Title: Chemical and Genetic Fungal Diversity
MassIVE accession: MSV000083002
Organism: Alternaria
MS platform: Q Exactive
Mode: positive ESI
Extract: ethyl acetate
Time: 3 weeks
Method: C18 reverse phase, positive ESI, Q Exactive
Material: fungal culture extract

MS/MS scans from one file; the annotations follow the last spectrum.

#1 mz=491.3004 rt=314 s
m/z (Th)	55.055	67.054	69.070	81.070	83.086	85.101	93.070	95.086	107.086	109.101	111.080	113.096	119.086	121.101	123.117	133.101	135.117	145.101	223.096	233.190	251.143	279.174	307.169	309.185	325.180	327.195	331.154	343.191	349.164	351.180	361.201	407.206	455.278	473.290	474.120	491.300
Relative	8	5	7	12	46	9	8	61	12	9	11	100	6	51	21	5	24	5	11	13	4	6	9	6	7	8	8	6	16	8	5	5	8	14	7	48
label	C4H7+	C5H7+	C5H9+	C6H9+	C6H11+	C6H13+	C7H9+	C7H11+	C8H11+	C8H13+	C7H11O+	C7H13O+	C9H11+	C9H13+	C9H15+	C10H13+	C10H15+	C11H13+	C12H15O4+	C16H25O+	C18H19O+	-	-	-	-	C21H27O3+ loss of C7H16O4	C19H23O5+ loss of C9H20O2	C21H27O4+ loss of C7H16O3	C19H25O6+ loss of C9H18O	C19H27O6+ loss of C9H16O	C21H29O5+ loss of C7H14O2	C22H31O7+ loss of C6H12	C28H39O5+ loss of 2 H2O	C28H41O6+ loss of H2O	-	precursor
#2 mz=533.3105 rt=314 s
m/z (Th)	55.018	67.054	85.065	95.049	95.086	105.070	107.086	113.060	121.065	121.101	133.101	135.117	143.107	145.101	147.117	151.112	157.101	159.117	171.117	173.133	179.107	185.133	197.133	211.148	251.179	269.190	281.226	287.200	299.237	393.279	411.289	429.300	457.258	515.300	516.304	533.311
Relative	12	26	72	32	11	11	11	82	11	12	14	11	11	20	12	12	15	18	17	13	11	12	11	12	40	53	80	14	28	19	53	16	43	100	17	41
label	C3H3O+	C5H7+	C5H9O+	C6H7O+	C7H11+	C8H9+	C8H11+	C6H9O2+	C8H9O+	C9H13+	C10H13+	C10H15+	C8H15O2+	C11H13+	C11H15+	C10H15O+	C12H13+	C12H15+	C13H15+	C13H17+	C11H15O2+	C14H17+	C15H17+	C16H19+	C19H23+	C19H25O+	C21H29+	C19H27O2+	C21H31O+	C27H37O2+ loss of C3H8O6	C27H39O3+ loss of C3H6O5	C27H41O4+ loss of C3H4O4	C27H37O6+ loss of C3H8O2	C30H43O7+ loss of H2O	-	precursor
#3 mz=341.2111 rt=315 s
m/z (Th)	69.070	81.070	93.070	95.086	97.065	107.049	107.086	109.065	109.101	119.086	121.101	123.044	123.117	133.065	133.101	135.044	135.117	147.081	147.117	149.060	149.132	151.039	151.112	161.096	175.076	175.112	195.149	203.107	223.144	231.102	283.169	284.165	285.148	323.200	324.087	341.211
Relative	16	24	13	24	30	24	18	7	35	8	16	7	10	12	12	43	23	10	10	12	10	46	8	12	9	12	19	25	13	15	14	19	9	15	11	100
label	C5H9+	C6H9+	C7H9+	C7H11+	C6H9O+	C7H7O+	C8H11+	C7H9O+	C8H13+	C9H11+	C9H13+	C7H7O2+	C9H15+	C9H9O+	C10H13+	C8H7O2+	C10H15+	C10H11O+ loss of C12H18O2	C11H15+ loss of C11H14O3	C9H9O2+ loss of C13H20O	C11H17+ loss of C11H12O3	C8H7O3+ loss of C14H22	C10H15O+ loss of C12H14O2	C11H13O+ loss of C11H16O2	C11H11O2+ loss of C11H18O	C12H15O+ loss of C10H14O2	-	C13H15O2+ loss of C9H14O	-	C14H15O3+ loss of C8H14	C19H23O2+ loss of C3H6O	-	C18H21O3+ loss of C4H8	C22H27O2+ loss of H2O	-	precursor
#4 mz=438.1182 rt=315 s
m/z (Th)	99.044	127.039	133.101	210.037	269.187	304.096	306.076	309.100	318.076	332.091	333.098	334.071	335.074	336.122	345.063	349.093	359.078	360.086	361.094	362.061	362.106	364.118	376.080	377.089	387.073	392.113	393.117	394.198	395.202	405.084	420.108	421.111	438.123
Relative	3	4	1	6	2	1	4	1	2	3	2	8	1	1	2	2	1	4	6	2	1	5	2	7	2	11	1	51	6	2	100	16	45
label	-	-	-	-	-	-	C18H12NO4+ loss of C5H8O4	-	-	-	-	C19H12NO5+ loss of C4H8O3	-	-	-	-	-	C21H14NO5+ loss of C2H6O3	-	-	-	C21H18NO5+ loss of C2H2O3	-	-	-	C22H18NO6+ loss of CH2O2	-	-	-	-	C23H18NO7+ loss of H2O	-	precursor
#5 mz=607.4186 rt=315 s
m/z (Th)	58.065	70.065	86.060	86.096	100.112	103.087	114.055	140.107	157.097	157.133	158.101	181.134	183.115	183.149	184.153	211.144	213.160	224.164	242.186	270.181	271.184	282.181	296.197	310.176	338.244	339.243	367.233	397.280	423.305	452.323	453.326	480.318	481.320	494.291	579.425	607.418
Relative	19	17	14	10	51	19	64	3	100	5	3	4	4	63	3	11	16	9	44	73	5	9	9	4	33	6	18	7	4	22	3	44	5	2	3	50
label	C3H8N+	C4H8N+	C4H8NO+	C5H12N+	C6H14N+	C4H11N2O+	C5H8NO2+	-	C7H13N2O2+	C8H17N2O+	-	C10H17N2O+	-	C10H19N2O+	-	C11H19N2O2+	C11H21N2O2+	C13H22NO2+	C12H24N3O2+	C13H24N3O3+	-	C14H24N3O3+	C15H26N3O3+	C15H24N3O4+	C18H32N3O3+	C22H31N2O+	C18H31N4O4+	C20H37N4O4+	-	C23H42N5O4+ loss of C8H13NO2	-	C24H42N5O5+ loss of C7H13NO	-	-	-	precursor
#6 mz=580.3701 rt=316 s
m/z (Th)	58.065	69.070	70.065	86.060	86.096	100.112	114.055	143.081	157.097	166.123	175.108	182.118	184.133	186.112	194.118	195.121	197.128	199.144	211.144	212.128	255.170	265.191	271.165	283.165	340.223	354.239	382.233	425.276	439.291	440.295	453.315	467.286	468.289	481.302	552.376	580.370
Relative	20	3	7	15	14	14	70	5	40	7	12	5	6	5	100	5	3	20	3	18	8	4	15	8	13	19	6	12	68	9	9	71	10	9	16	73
label	C3H8N+	-	C4H8N+ pyrrolinium (proline/pyrrolidine immonium)	C4H8NO+	C5H12N+	-	C5H8NO2+	-	C7H13N2O2+	-	C7H15N2O3+	C10H16NO2+	-	C9H16NO3+	C11H16NO2+	-	-	C10H19N2O2+	C11H19N2O2+	C11H18NO3+	C13H23N2O3+	C15H25N2O2+	C13H23N2O4+	C14H23N2O4+	C17H30N3O4+	C18H32N3O4+	C19H32N3O5+ loss of C10H18N2O2	-	C22H39N4O5+ loss of C7H11NO2	-	-	C23H39N4O6+ loss of C6H11NO	-	C24H41N4O6+ loss of C5H9NO	-	precursor
#7 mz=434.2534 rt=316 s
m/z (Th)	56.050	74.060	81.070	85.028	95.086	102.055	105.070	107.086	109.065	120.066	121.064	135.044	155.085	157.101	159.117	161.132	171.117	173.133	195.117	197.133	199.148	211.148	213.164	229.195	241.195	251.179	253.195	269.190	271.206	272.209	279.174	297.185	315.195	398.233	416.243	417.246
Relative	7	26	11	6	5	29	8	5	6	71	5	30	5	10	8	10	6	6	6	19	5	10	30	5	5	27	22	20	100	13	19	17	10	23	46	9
label	C3H6N+	C3H8NO+	C6H9+	C4H5O2+	C7H11+	C4H8NO2+	C8H9+	C8H11+	C7H9O+	C4H10NO3+	-	C8H7O2+	C12H11+	C12H13+	C12H15+	C12H17+	C13H15+	C13H17+	C15H15+	C15H17+	C15H19+	C16H19+	C16H21+	C17H25+	C18H25+ loss of C6H11NO6	C19H23+ loss of C5H13NO6	C19H25+ loss of C5H11NO6	C19H25O+ loss of C5H11NO5	C19H27O+ loss of C5H9NO5	-	-	C20H25O2+ loss of C4H11NO4	C20H27O3+ loss of C4H9NO3	C24H32NO4+ loss of 2 H2O	C24H34NO5+ loss of H2O	-
#8 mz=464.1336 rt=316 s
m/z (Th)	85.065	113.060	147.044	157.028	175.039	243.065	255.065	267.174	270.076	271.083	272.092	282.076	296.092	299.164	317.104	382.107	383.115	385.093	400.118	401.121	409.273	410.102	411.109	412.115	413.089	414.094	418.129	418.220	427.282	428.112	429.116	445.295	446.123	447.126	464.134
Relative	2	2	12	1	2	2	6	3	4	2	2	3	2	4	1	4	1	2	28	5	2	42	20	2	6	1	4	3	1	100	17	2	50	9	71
label	-	-	C9H7O2+	-	-	-	C15H11O4+	-	-	-	-	-	-	-	-	-	-	-	C24H18NO5+ loss of CH2O2 + H2O	-	-	C25H16NO5+ loss of 3 H2O	C22H19O8+ loss of C3H3N	-	-	-	-	-	-	C25H18NO6+ loss of 2 H2O	-	-	C25H20NO7+ loss of H2O	-	precursor
#9 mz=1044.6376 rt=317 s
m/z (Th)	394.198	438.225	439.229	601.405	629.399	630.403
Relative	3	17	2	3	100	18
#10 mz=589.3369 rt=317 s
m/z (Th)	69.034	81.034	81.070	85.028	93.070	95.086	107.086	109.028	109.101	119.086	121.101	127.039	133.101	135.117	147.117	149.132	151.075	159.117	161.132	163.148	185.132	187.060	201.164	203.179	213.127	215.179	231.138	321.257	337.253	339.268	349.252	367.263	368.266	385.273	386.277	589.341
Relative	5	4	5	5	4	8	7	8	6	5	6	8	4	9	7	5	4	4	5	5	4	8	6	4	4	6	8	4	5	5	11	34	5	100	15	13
label	C4H5O+	C5H5O+	C6H9+	C4H5O2+	-	C7H11+	C8H11+	C6H5O2+	C8H13+	C9H11+	C9H13+	C6H7O3+	C10H13+	C10H15+	C11H15+	C11H17+	-	C12H15+	C12H17+	C12H19+	-	C8H11O5+	C15H21+	-	C15H17O+	C16H23+	C15H19O2+	-	C24H33O+	C24H35O+	C25H33O+	C25H35O2+	-	C25H37O3+	-	precursor
#11 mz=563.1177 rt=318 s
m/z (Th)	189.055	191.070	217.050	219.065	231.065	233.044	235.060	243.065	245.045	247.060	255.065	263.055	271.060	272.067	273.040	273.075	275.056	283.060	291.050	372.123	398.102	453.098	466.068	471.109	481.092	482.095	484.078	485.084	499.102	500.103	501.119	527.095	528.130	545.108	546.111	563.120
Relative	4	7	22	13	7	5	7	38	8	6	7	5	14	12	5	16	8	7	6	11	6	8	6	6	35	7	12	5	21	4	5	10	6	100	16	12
label	C11H9O3+	C11H11O3+	C12H9O4+	C12H11O4+	C13H11O4+	C12H9O5+	C12H11O5+	C14H11O4+	C13H9O5+	C13H11O5+	C15H11O4+	C13H11O6+	C15H11O5+	C15H12O5+•	C14H9O6+	C15H13O5+	-	C16H11O5+	C14H11O7+	-	-	C27H17O7+ loss of C2H6O5	-	C27H19O8+ loss of C2H4O4	C28H17O8+ loss of CH6O4	-	C27H16O9+•	-	C28H19O9+ loss of CH2O2 + H2O	-	C28H21O9+ loss of CH2O3	-	-	C29H21O11+ loss of H2O	-	precursor
#12 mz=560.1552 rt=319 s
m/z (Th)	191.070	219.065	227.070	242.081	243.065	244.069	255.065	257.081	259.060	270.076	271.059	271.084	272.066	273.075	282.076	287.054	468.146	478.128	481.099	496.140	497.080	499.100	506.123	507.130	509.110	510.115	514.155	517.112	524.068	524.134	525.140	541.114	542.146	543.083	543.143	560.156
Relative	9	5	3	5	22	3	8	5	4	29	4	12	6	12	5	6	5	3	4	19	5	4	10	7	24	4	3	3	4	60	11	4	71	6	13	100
label	C11H11O3+	C12H11O4+	C14H11O3+	C14H12NO3+	C14H11O4+	-	C15H11O4+	C15H13O4+	C14H11O5+	C15H12NO4+	C15H11O5+	C15H13NO4+•	-	C15H13O5+	C16H12NO4+	C15H11O6+	-	C29H20NO6+ loss of CH6O4	-	C29H22NO7+ loss of CH2O2 + H2O	-	-	C30H20NO7+ loss of 3 H2O	C27H23O10+ loss of C3H3N	C29H19NO8+•	-	-	C28H21O10+ loss of C2H5N	-	C30H22NO8+ loss of 2 H2O	-	-	C30H24NO9+ loss of H2O	-	-	precursor
#13 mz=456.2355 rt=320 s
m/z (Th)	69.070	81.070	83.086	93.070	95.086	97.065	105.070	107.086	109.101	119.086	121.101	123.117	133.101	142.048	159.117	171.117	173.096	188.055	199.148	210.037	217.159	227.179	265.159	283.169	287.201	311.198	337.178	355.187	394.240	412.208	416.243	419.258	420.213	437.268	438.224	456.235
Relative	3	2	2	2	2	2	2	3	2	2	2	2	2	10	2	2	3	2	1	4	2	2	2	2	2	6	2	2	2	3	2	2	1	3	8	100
label	C5H9+	C6H9+	C6H11+	C7H9+	C7H11+	C6H9O+	C8H9+	C8H11+	C8H13+	C9H11+	C9H13+	C9H15+	C10H13+	C4H9NNaO3+	C12H15+	C13H15+	C12H13O+	C7H10NO5+	C15H19+	C7H9NNaO5+	C15H21O+	C17H23+	C19H21O+ loss of C5H14NNaO5	C19H23O2+ loss of C5H12NNaO4	C19H27O2+ loss of C5H8NNaO4	C19H28NaO2+ loss of C5H7NO4	C20H26NaO3+ loss of C4H9NO3	C20H28NaO4+ loss of C4H7NO2	-	C22H31NNaO5+ loss of C2H4O	C24H34NO5+ loss of HNaO	-	-	-	-	precursor
#14 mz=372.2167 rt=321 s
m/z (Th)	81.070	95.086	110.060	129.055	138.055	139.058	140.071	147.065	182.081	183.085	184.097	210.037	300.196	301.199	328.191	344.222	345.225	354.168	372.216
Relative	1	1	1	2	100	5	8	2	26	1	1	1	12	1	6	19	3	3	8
label	-	-	-	-	C7H8NO2+	-	C7H10NO2+	-	C9H12NO3+ loss of C13H18O	-	-	-	C19H26NO2+ loss of C3H4O2	-	C20H26NO3+ loss of C2H4O	C21H30NO3+ loss of CO	-	-	precursor
#15 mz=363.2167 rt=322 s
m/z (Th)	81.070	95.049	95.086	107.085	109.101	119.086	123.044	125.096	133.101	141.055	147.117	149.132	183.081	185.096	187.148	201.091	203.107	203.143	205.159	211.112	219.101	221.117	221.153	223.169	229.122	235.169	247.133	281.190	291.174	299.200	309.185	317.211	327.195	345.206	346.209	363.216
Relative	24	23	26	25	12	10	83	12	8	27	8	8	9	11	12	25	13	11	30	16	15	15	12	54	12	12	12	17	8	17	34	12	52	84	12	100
label	C6H9+	C6H7O+	C7H11+	C8H11+	C8H13+	C9H11+	C7H7O2+	C8H13O+	C10H13+	C7H9O3+	C11H15+	C11H17+	C13H11O+ loss of C8H20O4	C13H13O+ loss of C8H18O4	C14H19+ loss of C7H12O5	C13H13O2+ loss of C8H18O3	C13H15O2+ loss of C8H16O3	C14H19O+ loss of C7H12O4	C14H21O+ loss of C7H10O4	-	C13H15O3+ loss of C8H16O2	C13H17O3+ loss of C8H14O2	-	C14H23O2+ loss of C7H8O3	C15H17O2+ loss of C6H14O3	C15H23O2+ loss of C6H8O3	C15H19O3+ loss of C6H12O2	C20H25O+ loss of CH6O4	C21H23O+ loss of H8O4	C20H27O2+ loss of CH2O2 + H2O	C21H25O2+ loss of 3 H2O	C20H29O3+ loss of CH2O2	C21H27O3+ loss of 2 H2O	C21H29O4+ loss of H2O	-	precursor
#16 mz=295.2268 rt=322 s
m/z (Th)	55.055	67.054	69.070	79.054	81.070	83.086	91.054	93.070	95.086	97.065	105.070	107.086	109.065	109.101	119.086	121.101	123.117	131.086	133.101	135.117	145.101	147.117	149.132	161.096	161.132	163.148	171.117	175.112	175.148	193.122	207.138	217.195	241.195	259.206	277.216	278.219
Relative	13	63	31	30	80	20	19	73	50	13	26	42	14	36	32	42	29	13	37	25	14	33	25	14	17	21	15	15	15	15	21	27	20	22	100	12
label	C4H7+	C5H7+	C5H9+	C6H7+	C6H9+	C6H11+	C7H7+	C7H9+	C7H11+	C6H9O+ loss of C12H22O2	C8H9+ loss of C10H22O3	C8H11+ loss of C10H20O3	C7H9O+ loss of C11H22O2	C8H13+ loss of C10H18O3	C9H11+ loss of C9H20O3	C9H13+ loss of C9H18O3	C9H15+ loss of C9H16O3	C10H11+ loss of C8H20O3	C10H13+ loss of C8H18O3	C10H15+ loss of C8H16O3	C11H13+ loss of C7H18O3	C11H15+ loss of C7H16O3	C11H17+ loss of C7H14O3	C11H13O+ loss of C7H18O2	C12H17+ loss of C6H14O3	C12H19+ loss of C6H12O3	-	-	C13H19+ loss of C5H12O3	C12H17O2+ loss of C6H14O	C13H19O2+ loss of C5H12O	C16H25+ loss of C2H6O3	C18H25+ loss of 3 H2O	C18H27O+ loss of 2 H2O	C18H29O2+ loss of H2O	-
#17 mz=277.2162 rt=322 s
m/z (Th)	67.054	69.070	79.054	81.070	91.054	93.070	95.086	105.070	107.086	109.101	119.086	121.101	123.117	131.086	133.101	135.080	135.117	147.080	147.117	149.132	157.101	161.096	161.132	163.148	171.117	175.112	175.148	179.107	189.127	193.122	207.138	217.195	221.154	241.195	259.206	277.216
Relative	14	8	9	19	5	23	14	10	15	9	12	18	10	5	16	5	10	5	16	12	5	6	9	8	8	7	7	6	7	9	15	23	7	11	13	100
label	C5H7+	C5H9+	C6H7+ loss of C12H22O2	C6H9+ loss of C12H20O2	C7H7+ loss of C11H22O2	C7H9+ loss of C11H20O2	C7H11+ loss of C11H18O2	C8H9+ loss of C10H20O2	C8H11+ loss of C10H18O2	C8H13+ loss of C10H16O2	C9H11+ loss of C9H18O2	C9H13+ loss of C9H16O2	C9H15+ loss of C9H14O2	C10H11+ loss of C8H18O2	C10H13+ loss of C8H16O2	C9H11O+ loss of C9H18O	C10H15+ loss of C8H14O2	C10H11O+ loss of C8H18O	C11H15+ loss of C7H14O2	C11H17+ loss of C7H12O2	-	C11H13O+ loss of C7H16O	C12H17+ loss of C6H12O2	C12H19+ loss of C6H10O2	-	C12H15O+ loss of C6H14O	C13H19+ loss of C5H10O2	C11H15O2+ loss of C7H14	C13H17O+ loss of C5H12O	C12H17O2+ loss of C6H12	C13H19O2+ loss of C5H10	C16H25+ loss of C2H4O2	C14H21O2+ loss of C4H8	C18H25+ loss of 2 H2O	C18H27O+ loss of H2O	precursor
#18 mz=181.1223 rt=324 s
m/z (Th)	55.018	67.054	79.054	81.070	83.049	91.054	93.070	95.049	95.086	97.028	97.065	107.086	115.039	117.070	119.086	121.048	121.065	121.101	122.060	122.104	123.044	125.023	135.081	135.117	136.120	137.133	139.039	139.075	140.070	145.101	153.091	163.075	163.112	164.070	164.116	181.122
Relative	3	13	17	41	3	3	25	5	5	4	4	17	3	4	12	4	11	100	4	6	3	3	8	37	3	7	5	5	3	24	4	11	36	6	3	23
label	-	C5H7+ loss of C6H10O2	C6H7+ loss of C5H10O2	C6H9+ loss of C5H8O2	-	-	C7H9+ loss of C4H8O2	C6H7O+ loss of C5H10O	C7H11+ loss of C4H6O2	-	C6H9O+ loss of C5H8O	C8H11+ loss of C3H6O2	-	-	C9H11+ loss of C2H6O2	-	C8H9O+ loss of C3H8O	C9H13+ loss of C2H4O2	-	-	-	-	C9H11O+ loss of C2H6O	C10H15+ loss of CH2O2	-	C10H17+ loss of CO2	-	C8H11O2+ loss of C3H6	-	C11H13+ loss of 2 H2O	-	-	C11H15O+ loss of H2O	-	-	precursor

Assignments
1 (491.3004): The ion is C28H43O7+.
2 (533.3105): The ion is C30H45O8+.
3 (341.2111): The ion is C22H29O3+.
4 (438.1182): Ion C23H20NO8+, likely [M+H]+ of C23H19NO8; structure open.
5 (607.4186): Ion C31H55N6O6+, likely [M+H]+ of C31H54N6O6; structure open.
6 (580.3701): [M+H]+ of destruxin B2 (C29H49N5O7); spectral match. CC(C)CC1OC(=O)CCNC(=O)C(C)N(C)C(=O)C(C(C)C)N(C)C(=O)C(C(C)C)NC(=O)C2CCCN2C1=O. (Organic acids and derivatives > Peptidomimetics)
7 (434.2534): Ion C24H36NO6+, likely [M+H]+ of C24H35NO6; structure open.
8 (464.1336): The ion is C25H22NO8+.
9 (1044.6376): No annotation.
10 (589.3369): Ion C33H49O9+, likely [M+H]+ of C33H48O9; structure open.
11 (563.1177): Ion C29H23O12+, likely [M+H]+ of C29H22O12; structure open.
12 (560.1552): The ion is C30H26NO10+. Class: Benzoxazines.
13 (456.2355): Ion C24H35NNaO6+, likely [M+Na]+ of C24H35NO6; structure open.
14 (372.2167): The ion is C22H30NO4+.
15 (363.2167): Ion C21H31O5+, likely [M+H]+ of C21H30O5; structure open. Class: Prenol lipids.
Chance of each structure for C21H30O5 [M+H]+: 8% Tricycloalternarene K, CC(CCCC(C)C1=CCC2(C)OC3=C(CC12)C(=O)CCC3O)C(=O)O; 4% CC(CCCC(C)C1=CCC2(C)OC3=C(CC12)C(=O)C(O)CC3)C(=O)O; 3% CC(C=O)=CCCC(C)C1=CCC(C)(O)C1CC1=C(O)CCC(O)C1=O; 85% none of these
16 (295.2268): The ion is C18H31O3+.
17 (277.2162): The ion is C18H29O2+. Class: Fatty Acyls.
18 (181.1223): Ion C11H17O2+, likely [M+H]+ of C11H16O2; structure open.
